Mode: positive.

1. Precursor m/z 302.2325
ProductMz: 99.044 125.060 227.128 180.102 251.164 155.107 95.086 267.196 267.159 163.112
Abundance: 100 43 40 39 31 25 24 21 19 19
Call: Likely formula C16H28O4 ([M+NH4]+, ion C16H32NO4+). Retention time: 226 s.
Assigned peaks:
  m/z 267.196 C16H27O3+ (loss of H2O + NH3)
  m/z 163.112 C11H15O+
  m/z 155.107 C9H15O2+
  m/z 125.060 C7H9O2+
  m/z 99.044 C5H7O2+
  m/z 95.086 C7H11+

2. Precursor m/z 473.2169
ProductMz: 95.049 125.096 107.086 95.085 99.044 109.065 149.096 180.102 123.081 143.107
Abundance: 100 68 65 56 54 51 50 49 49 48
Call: Ion formula C26H33O8+; adduct and structure open. Retention time: 226 s.
Assigned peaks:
  m/z 149.096 C10H13O+
  m/z 143.107 C8H15O2+
  m/z 125.096 C8H13O+
  m/z 123.081 C8H11O+
  m/z 109.065 C7H9O+
  m/z 107.086 C8H11+
  m/z 99.044 C5H7O2+
  m/z 95.085 C7H11+
  m/z 95.049 C6H7O+

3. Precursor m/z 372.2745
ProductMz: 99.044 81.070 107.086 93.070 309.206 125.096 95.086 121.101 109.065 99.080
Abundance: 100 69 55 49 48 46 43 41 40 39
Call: Ion formula C20H38NO5+; adduct and structure open. Retention time: 228 s.
Assigned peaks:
  m/z 309.206 C18H29O4+ (loss of C2H9NO)
  m/z 125.096 C8H13O+
  m/z 121.101 C9H13+
  m/z 109.065 C7H9O+
  m/z 107.086 C8H11+
  m/z 99.080 C6H11O+
  m/z 99.044 C5H7O2+
  m/z 95.086 C7H11+
  m/z 93.070 C7H9+
  m/z 81.070 C6H9+

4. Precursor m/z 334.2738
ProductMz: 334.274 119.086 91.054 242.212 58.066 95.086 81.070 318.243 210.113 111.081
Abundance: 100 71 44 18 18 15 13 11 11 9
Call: Ion formula C21H36NO2+; adduct and structure open. Retention time: 234 s.
Assigned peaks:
  m/z 334.274 C21H36NO2+ precursor
  m/z 318.243 C20H32NO2+ (loss of CH4)
  m/z 242.212 C14H28NO2+ (loss of C7H8)
  m/z 119.086 C9H11+
  m/z 111.081 C7H11O+
  m/z 95.086 C7H11+
  m/z 91.054 C7H7+
  m/z 81.070 C6H9+
  m/z 58.066 C3H8N+

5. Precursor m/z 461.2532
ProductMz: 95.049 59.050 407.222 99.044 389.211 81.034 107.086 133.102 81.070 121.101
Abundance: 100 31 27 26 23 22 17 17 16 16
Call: Likely formula C26H36O7 ([M+H]+, ion C26H37O7+). Retention time: 235 s.
Assigned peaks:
  m/z 407.222 C26H31O4+ (loss of 3 H2O)
  m/z 389.211 C26H29O3+ (loss of H8O4)
  m/z 133.102 C10H13+
  m/z 121.101 C9H13+
  m/z 107.086 C8H11+
  m/z 99.044 C5H7O2+
  m/z 95.049 C6H7O+
  m/z 81.070 C6H9+
  m/z 81.034 C5H5O+
  m/z 59.050 C3H7O+

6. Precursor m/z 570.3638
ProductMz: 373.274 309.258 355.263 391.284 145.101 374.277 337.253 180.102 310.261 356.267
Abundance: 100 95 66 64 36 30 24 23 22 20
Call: Ion formula C30H52NO9+; adduct and structure open. Likely class: Steroids and steroid derivatives. Retention time: 239 s.
Assigned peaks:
  m/z 391.284 C24H39O4+
  m/z 373.274 C24H37O3+
  m/z 309.258 C23H33+
  m/z 180.102 C10H14NO2+
  m/z 145.101 C11H13+

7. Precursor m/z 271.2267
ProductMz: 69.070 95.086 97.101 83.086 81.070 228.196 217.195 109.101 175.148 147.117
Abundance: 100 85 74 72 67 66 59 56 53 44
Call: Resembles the [M+H]+ spectrum of 16-hydroxypalmitic acid (O=C(O)CCCCCCCCCCCCCCCO, m/z 273.2424); the precursor differs by -H2. (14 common, 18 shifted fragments) That gives C16H30O3 ([M+H]+). The link is tentative. Retention time: 246 s.
Assigned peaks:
  m/z 217.195 C16H25+ (loss of 3 H2O)
  m/z 175.148 C13H19+ (loss of C3H12O3)
  m/z 147.117 C11H15+
  m/z 109.101 C8H13+
  m/z 97.101 C7H13+
  m/z 95.086 C7H11+
  m/z 83.086 C6H11+
  m/z 81.070 C6H9+
  m/z 69.070 C5H9+

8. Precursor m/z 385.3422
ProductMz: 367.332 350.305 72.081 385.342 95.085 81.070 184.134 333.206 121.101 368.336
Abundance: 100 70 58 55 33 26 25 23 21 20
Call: Best ion formula, uncertain: C22H45N2O3+. Retention time: 253 s.
Assigned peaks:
  m/z 385.342 C22H45N2O3+ precursor
  m/z 367.332 C22H43N2O2+ (loss of H2O)
  m/z 350.305 C22H40NO2+ (loss of H2O + NH3)
  m/z 184.134 C10H18NO2+
  m/z 121.101 C9H13+
  m/z 95.085 C7H11+
  m/z 81.070 C6H9+
  m/z 72.081 C4H10N+

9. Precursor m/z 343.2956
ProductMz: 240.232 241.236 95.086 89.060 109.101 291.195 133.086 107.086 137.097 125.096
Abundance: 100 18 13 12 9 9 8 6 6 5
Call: Ion formula C19H39N2O3+; adduct and structure open. Retention time: 255 s.
Assigned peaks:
  m/z 240.232 C15H30NO+
  m/z 137.097 C9H13O+
  m/z 125.096 C8H13O+
  m/z 109.101 C8H13+
  m/z 107.086 C8H11+
  m/z 95.086 C7H11+

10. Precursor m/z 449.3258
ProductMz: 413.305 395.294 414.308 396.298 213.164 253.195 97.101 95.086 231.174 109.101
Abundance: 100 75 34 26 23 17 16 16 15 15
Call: Ion formula C27H45O5+; adduct and structure open. Likely class: Steroids and steroid derivatives. Retention time: 257 s.
Assigned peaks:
  m/z 413.305 C27H41O3+ (loss of 2 H2O)
  m/z 395.294 C27H39O2+ (loss of 3 H2O)
  m/z 231.174 C16H23O+
  m/z 213.164 C16H21+
  m/z 109.101 C8H13+
  m/z 97.101 C7H13+
  m/z 95.086 C7H11+
Chance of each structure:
  CC(CCCC(C)C1C(O)CC2C3C(O)CC4CC(O)CCC4(C)C3CC(O)C21C)C(=O)O as [M+H-H2O]+ (0.18)
  C=CCC1C(O)C2C(CC(O)C3(C)C(C(C)CCC(=O)O)CCC23)C2(C)CCC(O)CC12 as [M+H]+ (0.04)
  not listed (0.78)

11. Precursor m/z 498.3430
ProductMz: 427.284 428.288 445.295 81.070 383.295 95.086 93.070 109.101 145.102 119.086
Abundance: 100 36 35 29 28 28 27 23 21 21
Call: Likely formula C27H44O7 ([M+NH4]+, ion C27H48NO7+). Likely class: Steroids and steroid derivatives. Retention time: 261 s.
Assigned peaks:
  m/z 445.295 C27H41O5+ (loss of 2 H2O + NH3)
  m/z 427.284 C27H39O4+ (loss of H9NO3)
  m/z 383.295 C26H39O2+
  m/z 145.102 C11H13+
  m/z 119.086 C9H11+
  m/z 109.101 C8H13+
  m/z 95.086 C7H11+
  m/z 93.070 C7H9+
  m/z 81.070 C6H9+
Chance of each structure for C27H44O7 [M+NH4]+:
  CC(CCCC(C(=O)O)C(=O)O)C1CCC2C3C(O)CC4CC(O)CCC4(C)C3CC(O)C12C (in silico) (0.13)
  not listed (0.87)

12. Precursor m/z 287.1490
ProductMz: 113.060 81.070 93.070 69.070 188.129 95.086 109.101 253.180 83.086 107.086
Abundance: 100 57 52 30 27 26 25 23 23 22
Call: Ion formula C14H23O6+; adduct and structure open. Retention time: 261 s.
Assigned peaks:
  m/z 113.060 C6H9O2+
  m/z 109.101 C8H13+
  m/z 107.086 C8H11+
  m/z 95.086 C7H11+
  m/z 93.070 C7H9+
  m/z 83.086 C6H11+
  m/z 81.070 C6H9+
  m/z 69.070 C5H9+

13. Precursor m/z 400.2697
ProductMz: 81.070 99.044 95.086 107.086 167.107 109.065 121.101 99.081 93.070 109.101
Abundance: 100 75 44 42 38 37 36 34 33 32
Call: Best ion formula, uncertain: C21H38NO6+. Retention time: 262 s.
Assigned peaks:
  m/z 167.107 C10H15O2+
  m/z 121.101 C9H13+
  m/z 109.101 C8H13+
  m/z 109.065 C7H9O+
  m/z 107.086 C8H11+
  m/z 99.081 C6H11O+
  m/z 99.044 C5H7O2+
  m/z 95.086 C7H11+
  m/z 93.070 C7H9+
  m/z 81.070 C6H9+

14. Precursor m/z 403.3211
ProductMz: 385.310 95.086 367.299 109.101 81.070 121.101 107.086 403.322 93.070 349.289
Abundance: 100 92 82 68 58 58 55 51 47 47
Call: Ion formula C26H43O3+; adduct and structure open. Retention time: 263 s.
Assigned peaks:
  m/z 403.322 C26H43O3+ precursor
  m/z 385.310 C26H41O2+ (loss of H2O)
  m/z 367.299 C26H39O+ (loss of 2 H2O)
  m/z 349.289 C26H37+ (loss of 3 H2O)
  m/z 121.101 C9H13+
  m/z 109.101 C8H13+
  m/z 107.086 C8H11+
  m/z 95.086 C7H11+
  m/z 93.070 C7H9+
  m/z 81.070 C6H9+

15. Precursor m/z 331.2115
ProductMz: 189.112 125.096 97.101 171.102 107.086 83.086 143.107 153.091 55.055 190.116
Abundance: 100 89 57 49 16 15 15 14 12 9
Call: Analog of MG 9:1;O2; mass difference +68.0626, +C5H8. 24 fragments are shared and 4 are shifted. That gives C17H30O6 ([M+H]+). The scaffold is a hypothesis. Retention time: 264 s.
Assigned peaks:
  m/z 189.112 C9H17O4+
  m/z 171.102 C9H15O3+
  m/z 153.091 C9H13O2+
  m/z 143.107 C8H15O2+
  m/z 125.096 C8H13O+
  m/z 107.086 C8H11+
  m/z 97.101 C7H13+
  m/z 83.086 C6H11+
  m/z 55.055 C4H7+

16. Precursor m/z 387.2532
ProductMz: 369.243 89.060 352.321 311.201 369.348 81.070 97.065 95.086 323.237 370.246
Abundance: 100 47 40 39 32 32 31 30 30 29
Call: Likely formula C24H34O4 ([M+H]+, ion C24H35O4+). Likely class: Steroids and steroid derivatives. Retention time: 266 s.
Assigned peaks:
  m/z 369.243 C24H33O3+ (loss of H2O)
  m/z 323.237 C23H31O+ (loss of CH2O2 + H2O)
  m/z 311.201 C21H27O2+ (loss of C3H8O2)
  m/z 97.065 C6H9O+
  m/z 95.086 C7H11+
  m/z 81.070 C6H9+
Chance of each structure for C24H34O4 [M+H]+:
  12alpha-hydroxy-3-oxochola-4,6-dien-24-oate, CC(CCC(=O)O)C1CCC2C3C=CC4=CC(=O)CCC4(C)C3CC(O)C12C (0.12)
  Proligestone, CCC1OC2(C(C)=O)CCC3(O1)C1CCC4=CC(=O)CCC4(C)C1CCC23C (0.08)
  CC(CCC(=O)O)C1CCC2C3C(=O)CC4=CC(=O)CCC4(C)C3CCC12C (in silico) (0.05)
  not listed (0.75)

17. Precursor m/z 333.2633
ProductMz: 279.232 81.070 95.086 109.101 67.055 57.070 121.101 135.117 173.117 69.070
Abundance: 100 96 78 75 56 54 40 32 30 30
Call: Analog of FA 18:1;O2; mass difference +18.0106, +H2O. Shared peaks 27, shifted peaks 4. Ion formula C18H37O5+. The formula is firmer than the structure. Retention time: 266 s.
Assigned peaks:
  m/z 279.232 C18H31O2+ (loss of 3 H2O)
  m/z 135.117 C10H15+
  m/z 121.101 C9H13+
  m/z 109.101 C8H13+
  m/z 95.086 C7H11+
  m/z 81.070 C6H9+
  m/z 69.070 C5H9+
  m/z 67.055 C5H7+
  m/z 57.070 C4H9+

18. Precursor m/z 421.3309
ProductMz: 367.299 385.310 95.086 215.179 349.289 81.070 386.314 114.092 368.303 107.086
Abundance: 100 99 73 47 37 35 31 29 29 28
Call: Ion formula C26H45O4+; adduct and structure open. Likely class: Steroids and steroid derivatives. Retention time: 269 s.
Assigned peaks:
  m/z 385.310 C26H41O2+ (loss of 2 H2O)
  m/z 367.299 C26H39O+ (loss of 3 H2O)
  m/z 349.289 C26H37+ (loss of H8O4)
  m/z 215.179 C16H23+
  m/z 107.086 C8H11+
  m/z 95.086 C7H11+
  m/z 81.070 C6H9+

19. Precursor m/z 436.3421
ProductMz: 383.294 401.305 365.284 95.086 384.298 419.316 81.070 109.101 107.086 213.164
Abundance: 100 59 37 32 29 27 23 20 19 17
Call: Likely formula C26H42O4 ([M+NH4]+, ion C26H46NO4+). Retention time: 271 s.
Assigned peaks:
  m/z 419.316 C26H43O4+ (loss of NH3)
  m/z 401.305 C26H41O3+ (loss of H2O + NH3)
  m/z 383.294 C26H39O2+ (loss of 2 H2O + NH3)
  m/z 365.284 C26H37O+ (loss of H9NO3)
  m/z 213.164 C16H21+
  m/z 109.101 C8H13+
  m/z 107.086 C8H11+
  m/z 95.086 C7H11+
  m/z 81.070 C6H9+

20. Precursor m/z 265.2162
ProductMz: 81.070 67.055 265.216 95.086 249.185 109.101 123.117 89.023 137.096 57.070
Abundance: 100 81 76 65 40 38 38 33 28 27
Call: Ion formula C17H29O2+; adduct and structure open. Retention time: 275 s.
Assigned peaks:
  m/z 265.216 C17H29O2+ precursor
  m/z 249.185 C16H25O2+ (loss of CH4)
  m/z 137.096 C9H13O+
  m/z 123.117 C9H15+
  m/z 109.101 C8H13+
  m/z 95.086 C7H11+
  m/z 81.070 C6H9+
  m/z 67.055 C5H7+
  m/z 57.070 C4H9+

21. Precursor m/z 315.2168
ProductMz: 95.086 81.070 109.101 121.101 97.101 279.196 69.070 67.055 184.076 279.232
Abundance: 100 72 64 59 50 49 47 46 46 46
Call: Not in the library, but it fragments like Acaranoic acid (CCCCCCCCCCC1CC(C(=O)O)C(C)C(=O)O1) offset by +15.9949 = +O. (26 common, 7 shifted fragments) Likely C17H30O5, observed as [M+H]+. The scaffold is a hypothesis. Retention time: 275 s.
Assigned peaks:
  m/z 279.196 C17H27O3+ (loss of 2 H2O)
  m/z 121.101 C9H13+
  m/z 109.101 C8H13+
  m/z 97.101 C7H13+
  m/z 95.086 C7H11+
  m/z 81.070 C6H9+
  m/z 69.070 C5H9+
  m/z 67.055 C5H7+

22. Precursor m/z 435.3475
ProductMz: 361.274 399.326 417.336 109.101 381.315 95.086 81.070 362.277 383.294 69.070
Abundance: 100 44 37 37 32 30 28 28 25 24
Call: Ion formula C27H47O4+; adduct and structure open. Likely class: Steroids and steroid derivatives. Retention time: 277 s.
Assigned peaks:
  m/z 417.336 C27H45O3+ (loss of H2O)
  m/z 399.326 C27H43O2+ (loss of 2 H2O)
  m/z 383.294 C26H39O2+ (loss of CH8O2)
  m/z 381.315 C27H41O+ (loss of 3 H2O)
  m/z 361.274 C23H37O3+ (loss of C4H10O)
  m/z 109.101 C8H13+
  m/z 95.086 C7H11+
  m/z 81.070 C6H9+
  m/z 69.070 C5H9+

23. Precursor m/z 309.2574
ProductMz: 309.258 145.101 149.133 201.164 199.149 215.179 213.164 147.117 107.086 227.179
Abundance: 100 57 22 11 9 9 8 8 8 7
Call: Ion formula C23H33+; adduct and structure open. May be an in-source fragment. Retention time: 281 s.
Assigned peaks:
  m/z 309.258 C23H33+ precursor
  m/z 227.179 C17H23+ (loss of C6H10)
  m/z 215.179 C16H23+ (loss of C7H10)
  m/z 213.164 C16H21+ (loss of C7H12)
  m/z 201.164 C15H21+
  m/z 199.149 C15H19+
  m/z 149.133 C11H17+
  m/z 147.117 C11H15+
  m/z 145.101 C11H13+
  m/z 107.086 C8H11+

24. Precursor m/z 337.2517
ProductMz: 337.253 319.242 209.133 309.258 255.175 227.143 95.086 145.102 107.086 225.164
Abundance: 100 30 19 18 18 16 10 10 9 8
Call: Ion formula C24H33O+; adduct and structure open. May be an in-source fragment. Retention time: 281 s.
Assigned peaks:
  m/z 337.253 C24H33O+ precursor
  m/z 319.242 C24H31+ (loss of H2O)
  m/z 309.258 C23H33+ (loss of CO)
  m/z 255.175 C18H23O+ (loss of C6H10)
  m/z 227.143 C16H19O+
  m/z 225.164 C17H21+
  m/z 209.133 C16H17+
  m/z 145.102 C11H13+
  m/z 107.086 C8H11+
  m/z 95.086 C7H11+

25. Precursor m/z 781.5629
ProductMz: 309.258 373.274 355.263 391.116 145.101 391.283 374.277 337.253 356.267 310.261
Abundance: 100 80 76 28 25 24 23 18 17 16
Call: Ion formula C48H77O8+; adduct and structure open. Retention time: 282 s.
Assigned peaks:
  m/z 373.274 C24H37O3+
  m/z 355.263 C24H35O2+
  m/z 337.253 C24H33O+
  m/z 309.258 C23H33+
  m/z 145.101 C11H13+

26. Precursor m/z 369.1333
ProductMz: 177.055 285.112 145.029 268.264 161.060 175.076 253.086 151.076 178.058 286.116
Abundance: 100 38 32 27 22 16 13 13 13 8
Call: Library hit: curcumin; C21H20O6; [M+H]+; Oc1ccc(C=CC(=O)CC(=O)C=Cc2ccc(O)c(OC)c2)cc1OC. The spectrum does not separate it from COc1cc(C=CC(=O)C=C(O)C=Cc2ccc(O)c(OC)c2)ccc1O. Compound class: Phenylpropanoids and polyketides / Diarylheptanoids. Retention time: 283 s.
Assigned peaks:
  m/z 285.112 C17H17O4+ (loss of C4H4O2)
  m/z 253.086 C16H13O3+
  m/z 177.055 C10H9O3+
  m/z 175.076 C11H11O2+
  m/z 161.060 C10H9O2+
  m/z 151.076 C9H11O2+
  m/z 145.029 C9H5O2+

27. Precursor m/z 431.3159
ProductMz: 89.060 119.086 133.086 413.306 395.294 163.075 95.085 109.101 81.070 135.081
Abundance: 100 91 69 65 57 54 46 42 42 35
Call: Ion formula C27H43O4+; adduct and structure open. Retention time: 285 s.
Assigned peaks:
  m/z 413.306 C27H41O3+ (loss of H2O)
  m/z 395.294 C27H39O2+ (loss of 2 H2O)
  m/z 163.075 C10H11O2+
  m/z 135.081 C9H11O+
  m/z 119.086 C9H11+
  m/z 109.101 C8H13+
  m/z 95.085 C7H11+
  m/z 81.070 C6H9+

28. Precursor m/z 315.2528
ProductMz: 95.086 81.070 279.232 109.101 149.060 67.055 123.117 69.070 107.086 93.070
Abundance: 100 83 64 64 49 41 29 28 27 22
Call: Likely formula C18H34O4 ([M+H]+, ion C18H35O4+). Retention time: 286 s.
Assigned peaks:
  m/z 279.232 C18H31O2+ (loss of 2 H2O)
  m/z 123.117 C9H15+
  m/z 109.101 C8H13+
  m/z 107.086 C8H11+
  m/z 95.086 C7H11+
  m/z 93.070 C7H9+
  m/z 81.070 C6H9+
  m/z 69.070 C5H9+
  m/z 67.055 C5H7+
Chance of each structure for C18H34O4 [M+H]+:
  18-hydroxy-(9,10)-epoxy-octadecanoate, O=C(O)CCCCCCCC1OC1CCCCCCCCO (0.10)
  not listed (0.90)

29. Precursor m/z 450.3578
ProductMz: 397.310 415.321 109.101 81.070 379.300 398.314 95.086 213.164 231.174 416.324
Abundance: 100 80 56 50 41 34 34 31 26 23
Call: Likely formula C27H44O4 ([M+NH4]+, ion C27H48NO4+). Likely class: Steroids and steroid derivatives. Retention time: 289 s.
Assigned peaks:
  m/z 415.321 C27H43O3+ (loss of H2O + NH3)
  m/z 397.310 C27H41O2+ (loss of 2 H2O + NH3)
  m/z 379.300 C27H39O+ (loss of H9NO3)
  m/z 231.174 C16H23O+
  m/z 213.164 C16H21+
  m/z 109.101 C8H13+
  m/z 95.086 C7H11+
  m/z 81.070 C6H9+

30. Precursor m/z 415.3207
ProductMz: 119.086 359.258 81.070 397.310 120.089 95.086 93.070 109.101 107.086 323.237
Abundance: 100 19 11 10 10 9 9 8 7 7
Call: Ion formula C27H43O3+; adduct and structure open. Retention time: 294 s.
Assigned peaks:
  m/z 397.310 C27H41O2+ (loss of H2O)
  m/z 359.258 C23H35O3+ (loss of C4H8)
  m/z 119.086 C9H11+
  m/z 109.101 C8H13+
  m/z 107.086 C8H11+
  m/z 95.086 C7H11+
  m/z 93.070 C7H9+
  m/z 81.070 C6H9+

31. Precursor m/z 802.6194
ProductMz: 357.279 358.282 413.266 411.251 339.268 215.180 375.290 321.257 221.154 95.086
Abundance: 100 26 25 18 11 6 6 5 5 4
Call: Ion formula C48H84NO8+; adduct and structure open. This ion alone may not settle the call. Retention time: 298 s.
Assigned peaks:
  m/z 375.290 C24H39O3+
  m/z 357.279 C24H37O2+
  m/z 339.268 C24H35O+
  m/z 321.257 C24H33+
  m/z 221.154 C14H21O2+
  m/z 215.180 C16H23+
  m/z 95.086 C7H11+

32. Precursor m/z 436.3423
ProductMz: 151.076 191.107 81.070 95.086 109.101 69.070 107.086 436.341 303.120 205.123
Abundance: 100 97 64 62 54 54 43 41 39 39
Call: Ion formula C26H46NO4+; adduct and structure open. Retention time: 299 s.
Assigned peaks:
  m/z 436.341 C26H46NO4+ precursor
  m/z 205.123 C13H17O2+
  m/z 191.107 C12H15O2+
  m/z 151.076 C9H11O2+
  m/z 109.101 C8H13+
  m/z 107.086 C8H11+
  m/z 95.086 C7H11+
  m/z 81.070 C6H9+
  m/z 69.070 C5H9+

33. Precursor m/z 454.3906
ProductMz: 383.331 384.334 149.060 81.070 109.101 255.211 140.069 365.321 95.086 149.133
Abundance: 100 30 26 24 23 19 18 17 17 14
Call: Likely formula C27H48O4 ([M+NH4]+, ion C27H52NO4+). Likely class: Steroids and steroid derivatives. Retention time: 302 s.
Assigned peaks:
  m/z 383.331 C27H43O+ (loss of H9NO3)
  m/z 365.321 C27H41+ (loss of H11NO4)
  m/z 149.133 C11H17+
  m/z 149.060 C9H9O2+
  m/z 109.101 C8H13+
  m/z 95.086 C7H11+
  m/z 81.070 C6H9+

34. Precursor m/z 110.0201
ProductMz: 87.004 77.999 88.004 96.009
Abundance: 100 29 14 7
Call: Unassigned. Retention time: 315 s.

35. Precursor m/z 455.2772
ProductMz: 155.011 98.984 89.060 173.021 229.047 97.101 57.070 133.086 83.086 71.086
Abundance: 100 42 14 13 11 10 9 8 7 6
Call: Ion formula C21H44O8P+; adduct and structure open. Likely class: Glycerophospholipids. Retention time: 318 s.
Assigned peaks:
  m/z 229.047 C6H14O7P+
  m/z 173.021 C3H10O6P+
  m/z 155.011 C3H8O5P+
  m/z 133.086 C6H13O3+
  m/z 98.984 H4O4P+
  m/z 97.101 C7H13+
  m/z 89.060 C4H9O2+
  m/z 83.086 C6H11+
  m/z 71.086 C5H11+
  m/z 57.070 C4H9+

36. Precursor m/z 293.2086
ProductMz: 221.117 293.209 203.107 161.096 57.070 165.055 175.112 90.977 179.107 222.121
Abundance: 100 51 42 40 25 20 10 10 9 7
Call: No confident match or formula. Retention time: 332 s.

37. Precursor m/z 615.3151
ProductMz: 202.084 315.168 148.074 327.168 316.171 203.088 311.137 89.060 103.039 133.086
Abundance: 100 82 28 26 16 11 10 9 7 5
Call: Likely formula C33H44N4O6 ([M+Na]+, ion C33H44N4NaO6+). Retention time: 340 s.
Assigned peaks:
  m/z 327.168 C17H24N2NaO3+
  m/z 315.168 C16H24N2NaO3+
  m/z 311.137 C16H20N2NaO3+
  m/z 202.084 C10H13NNaO2+
  m/z 148.074 C7H11NNaO+
  m/z 103.039 C4H7O3+
Chance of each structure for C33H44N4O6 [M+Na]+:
  C=CC1=C(C)C(Cc2[nH]c(CC3=C(CCC(=O)O)C(C)C(=CC4NC(=O)C(C)C4CC)N3)c(CCC(=O)O)c2C)NC1=O (0.14)
  not listed (0.86)

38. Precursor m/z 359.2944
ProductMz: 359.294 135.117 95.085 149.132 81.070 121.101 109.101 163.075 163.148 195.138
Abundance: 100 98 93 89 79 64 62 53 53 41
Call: Putatively Lithocholic acid (C24H40O3, [M+H-H2O]+): CC(CCC(=O)O)C1CCC2C3CCC4CC(O)CCC4(C)C3CCC12C Regioisomers cannot be ruled out by MS2. Class: Lipids and lipid-like molecules / Steroids and steroid derivatives. Retention time: 346 s.
Assigned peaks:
  m/z 359.294 C24H39O2+ precursor
  m/z 195.138 C12H19O2+
  m/z 163.148 C12H19+
  m/z 149.132 C11H17+
  m/z 135.117 C10H15+
  m/z 121.101 C9H13+
  m/z 109.101 C8H13+
  m/z 95.085 C7H11+
  m/z 81.070 C6H9+

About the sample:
Organism: Homo sapiens
Mass spectrometer: Q Exactive
Study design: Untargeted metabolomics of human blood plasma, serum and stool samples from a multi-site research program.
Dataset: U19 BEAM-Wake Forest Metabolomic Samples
